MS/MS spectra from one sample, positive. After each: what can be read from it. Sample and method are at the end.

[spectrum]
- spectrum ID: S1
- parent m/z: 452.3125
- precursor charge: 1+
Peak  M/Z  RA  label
1  75.947  2
2  92.122  2
3  110.072  61  C5H8N3+
4  130.023  3
5  156.077  100  C6H10N3O2+
6  204.127  2
7  253.787  2
8  271.211  3
9  310.175  3
10  313.264  2
11  339.658  3
12  339.727  3
13  388.295  10
14  406.306  6  C23H40N3O3+
15  416.291  6  C24H38N3O3+
16  434.301  23  C24H40N3O4+
17  443.958  3
18  452.312  92  C24H42N3O5+ (precursor)
-> Likely formula C24H41N3O5 ([M+H]+, ion C24H42N3O5+). Estimated probability 0.91. Eluted at 347 s.
Candidates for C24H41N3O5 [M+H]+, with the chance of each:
  O=C(CCCCCCCC1OC1CCCCCCCCO)NC(Cc1cnc[nH]1)C(=O)O (in silico) 12%
  O=C(O)CCCCCCCCCCCCCCCCC(=O)NC(Cc1cnc[nH]1)C(=O)O (in silico) 5%
  none of these 83%

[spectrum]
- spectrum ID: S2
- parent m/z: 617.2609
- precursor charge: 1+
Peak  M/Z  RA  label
1  58.063  3
2  78.032  2
3  122.060  3
4  140.070  29  C7H10NO2+
5  148.076  33  C9H10NO+
6  169.059  3
7  171.791  3
8  269.128  4
9  273.699  3
10  273.744  3
11  285.123  5  C16H17N2O3+
12  287.139  100  C16H19N2O3+
13  303.133  5  C16H19N2O4+
14  313.119  7  C17H17N2O4+
15  331.127  3
16  339.408  7
17  390.182  4  C23H24N3O3+
18  391.185  3
19  414.188  4
20  432.192  20  C25H26N3O4+
21  433.201  13
22  458.172  9  C26H24N3O5+
23  459.176  4
24  573.270  15  C32H37N4O6+
25  599.247  10
-> Likely formula C33H36N4O8 ([M+H]+, ion C33H37N4O8+). Estimated probability 0.93. Eluted at 352 s.

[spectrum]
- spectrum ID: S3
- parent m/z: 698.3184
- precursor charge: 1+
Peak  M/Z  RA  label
1  86.097  4
2  118.065  3
3  120.081  100  C8H10N+
4  146.060  38  C9H8NO+
5  182.081  7  C9H12NO3+
6  197.129  19  C10H17N2O2+
7  208.112  3
8  225.124  11  C11H17N2O3+
9  236.107  3
10  248.107  2
11  265.090  2
12  265.133  18  C17H17N2O+
13  282.112  14  C17H16NO3+
14  293.128  29  C18H17N2O2+
15  299.139  3
16  309.123  9  C18H17N2O3+
17  327.132  3
18  329.150  23  C18H21N2O4+
19  352.165  3
20  355.130  4  C19H19N2O5+
21  370.176  12  C20H24N3O4+
22  417.182  7  C25H25N2O4+
23  429.180  5
24  474.202  5  C27H28N3O5+
25  489.251  5  C28H33N4O4+
26  517.243  3
27  551.248  2
28  698.317  4  C38H44N5O8+ (precursor)
-> Likely formula C38H43N5O8 ([M+H]+, ion C38H44N5O8+). Estimated probability 0.92. Eluted at 359 s.

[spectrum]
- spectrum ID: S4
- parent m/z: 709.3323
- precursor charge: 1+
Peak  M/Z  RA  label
1  54.079  4
2  59.006  4
3  59.887  4
4  133.123  5  C7H17O2+
5  220.964  5
6  246.039  5
7  516.263  5
8  588.124  5
9  681.336  13  C36H46N6NaO6+
10  709.330  100  C37H46N6NaO7+ (precursor)
-> Likely formula C37H46N6O7 ([M+Na]+, ion C37H46N6NaO7+). Another ion of the same compound would help confirm this. Estimated probability 0.93. Eluted at 366 s.

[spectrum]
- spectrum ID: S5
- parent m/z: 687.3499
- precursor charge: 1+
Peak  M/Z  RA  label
1  86.097  5  C5H12N+
2  120.081  28  C8H10N+
3  188.144  5  C13H18N+
4  213.138  7  C14H17N2+
5  233.164  5  C14H21N2O+
6  242.118  14  C15H16NO2+
7  259.144  80  C15H19N2O2+
8  288.174  7
9  353.197  10
10  361.191  6  C23H25N2O2+
11  363.181  4  C20H27O6+
12  381.192  25
13  382.176  8  C21H24N3O4+
14  399.203  32  C21H27N4O4+
15  406.211  30
16  409.185  10
17  410.171  12  C22H24N3O5+
18  427.198  100  C22H27N4O5+
19  494.275  6
20  512.286  16  C27H38N5O5+
21  531.295  6  C31H39N4O4+
22  540.283  36  C28H38N5O6+
23  546.270  20  C30H36N5O5+
24  574.264  14
25  642.325  4
26  659.354  37  C36H47N6O6+
27  669.340  5  C37H45N6O6+
28  687.350  23  C37H47N6O7+ (precursor)
-> Likely formula C37H46N6O7 ([M+H]+, ion C37H47N6O7+). Estimated probability 0.99. Eluted at 368 s.

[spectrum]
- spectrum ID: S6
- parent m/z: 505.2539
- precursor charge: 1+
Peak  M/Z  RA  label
1  104.947  1
2  162.843  1
3  176.992  2
4  195.003  100  C3H9NaO6P+
5  215.071  1
6  233.865  1
7  252.949  1
8  311.258  17  C19H35O3+
9  329.733  1
10  339.383  2
11  339.417  2
12  432.038  1
13  446.291  1
14  505.254  21  C22H43NaO9P+ (precursor)
-> Likely formula C22H43O9P ([M+Na]+, ion C22H43NaO9P+). Estimated probability 0.97. Eluted at 401 s.

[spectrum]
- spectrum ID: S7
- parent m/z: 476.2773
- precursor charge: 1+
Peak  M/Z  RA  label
1  62.061  31  C2H8NO+
2  67.055  6  C5H7+
3  81.071  6  C6H9+
4  93.070  4
5  95.086  10  C7H11+
6  103.120  3
7  118.030  3
8  119.086  5  C9H11+
9  120.941  3
10  121.102  4
11  123.117  4  C9H15+
12  133.100  4  C10H13+
13  135.117  5  C10H15+
14  155.011  6  C3H8O5P+
15  161.133  4  C12H17+
16  163.148  6  C12H19+
17  173.021  6  C3H10O6P+
18  198.055  4
19  216.063  7  C5H15NO6P+
20  243.210  5  C18H27+
21  261.221  21  C18H29O+
22  304.263  11  C20H34NO+
23  317.248  14  C21H33O2+
24  335.258  100  C21H35O3+
25  415.226  4  C21H36O6P+
26  434.161  4
27  458.269  4
28  476.279  10  C23H43NO7P+ (precursor)
-> Fragments are those of a lysophosphatidylethanolamine. Mass fits LPE 18:3, C23H42NO7P, as [M+H]+. Eluted at 407 s.

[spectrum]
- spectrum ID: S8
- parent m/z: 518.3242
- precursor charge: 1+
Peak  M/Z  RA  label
1  86.097  4  C5H12N+
2  95.086  3
3  104.107  89  C5H14NO+
4  109.013  4
5  184.073  100  C5H15NO4P+
6  203.077  4
7  211.010  4
8  258.109  6  C8H21NO6P+
9  304.004  4
10  339.332  6
11  339.365  6
12  462.003  4
13  518.323  38  C26H49NO7P+ (precursor)
-> Lipid: LPC 18:3 (C26H48NO7P, [M+H]+). Eluted at 417 s.

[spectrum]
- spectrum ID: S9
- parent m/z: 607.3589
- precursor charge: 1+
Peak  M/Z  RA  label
1  81.070  5  C6H9+
2  84.045  19  C4H6NO+
3  95.086  7  C7H11+
4  102.055  23  C4H8NO2+
5  123.117  5  C9H15+
6  130.050  22  C5H8NO3+
7  136.076  92  C8H10NO+
8  165.055  33  C9H9O3+
9  182.081  100  C9H12NO3+
10  202.086  58  C12H12NO2+
11  243.210  4  C18H27+
12  247.107  11  C13H15N2O3+
13  248.092  54  C13H14NO4+
14  261.221  9  C18H29O+
15  265.119  6  C13H17N2O4+
16  279.232  38  C18H31O2+
17  293.113  59  C14H17N2O5+
18  294.098  12  C14H16NO6+
19  296.258  7  C18H34NO2+
20  311.124  62  C14H19N2O6+
21  339.370  4
22  362.270  4
23  380.278  6
24  408.275  10  C23H38NO5+
25  525.335  5
26  543.343  6  C31H47N2O6+
27  571.340  6  C32H47N2O7+
28  589.349  4  C32H49N2O8+
-> Likely formula C32H50N2O9 ([M+H]+, ion C32H51N2O9+). Estimated probability 0.98. Eluted at 420 s.
Candidates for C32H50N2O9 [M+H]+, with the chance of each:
  O=C(O)CCCCCCCCCCCCCCCCC(=O)NC(CCC(=O)NC(Cc1ccc(O)cc1)C(=O)O)C(=O)O (in silico) 15%
  none of these 85%

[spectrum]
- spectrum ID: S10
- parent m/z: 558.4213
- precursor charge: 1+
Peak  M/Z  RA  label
1  57.034  13  C3H5O+
2  59.050  100  C3H7O+
3  83.015  2
4  95.064  2
5  99.081  4  C6H11O+
6  101.097  5  C6H13O+
7  112.054  1
8  115.075  7  C6H11O2+
9  117.091  67  C6H13O2+
10  129.157  1
11  138.135  1
12  148.984  1
13  158.118  2
14  165.168  1
15  175.133  31  C9H19O3+
16  233.174  11  C12H25O4+
17  286.984  1
18  291.218  4
19  325.836  2
20  344.403  2
21  409.273  2
22  443.042  2
23  477.069  2
24  541.394  3
-> C27H56O10, seen as [M+NH4]+; assigned to PPG (9), CC(O)COC(C)COC(C)COC(C)COC(C)COC(C)COC(C)COC(C)COC(C)CO. Likely class: Organooxygen compounds. Estimated probability 0.95. Eluted at 429 s.
Candidates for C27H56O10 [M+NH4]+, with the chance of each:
  PPG (9), CC(O)COC(C)COC(C)COC(C)COC(C)COC(C)COC(C)COC(C)COC(C)CO 95%
  none of these 5%

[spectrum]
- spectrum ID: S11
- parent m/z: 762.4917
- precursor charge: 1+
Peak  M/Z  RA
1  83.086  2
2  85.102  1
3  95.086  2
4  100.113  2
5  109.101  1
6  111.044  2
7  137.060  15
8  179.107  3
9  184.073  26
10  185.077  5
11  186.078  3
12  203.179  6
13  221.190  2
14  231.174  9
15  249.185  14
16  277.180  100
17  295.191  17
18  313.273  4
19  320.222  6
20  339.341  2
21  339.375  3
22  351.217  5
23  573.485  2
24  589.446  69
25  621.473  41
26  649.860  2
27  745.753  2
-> Unassigned. Eluted at 441 s.

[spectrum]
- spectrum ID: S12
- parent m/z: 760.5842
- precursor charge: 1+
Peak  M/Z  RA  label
1  125.000  2
2  184.073  100  C5H15NO4P+
3  185.077  3
4  571.472  12
5  760.591  11  C42H83NO8P+ (precursor)
-> Likely formula C42H82NO8P ([M+H]+, ion C42H83NO8P+). Estimated probability 0.96. Eluted at 443 s.

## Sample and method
Source: Bauhinia tomentosa
MS platform: Orbitrap Fusion
Preparation in this study: Methanolic extracts of plant tissue analysed on an Orbitrap Fusion mass spectrometer.
Method: Orbitrap Fusion
Material: seed
Extract: methanol
Study: Moroidin producing plant extracts
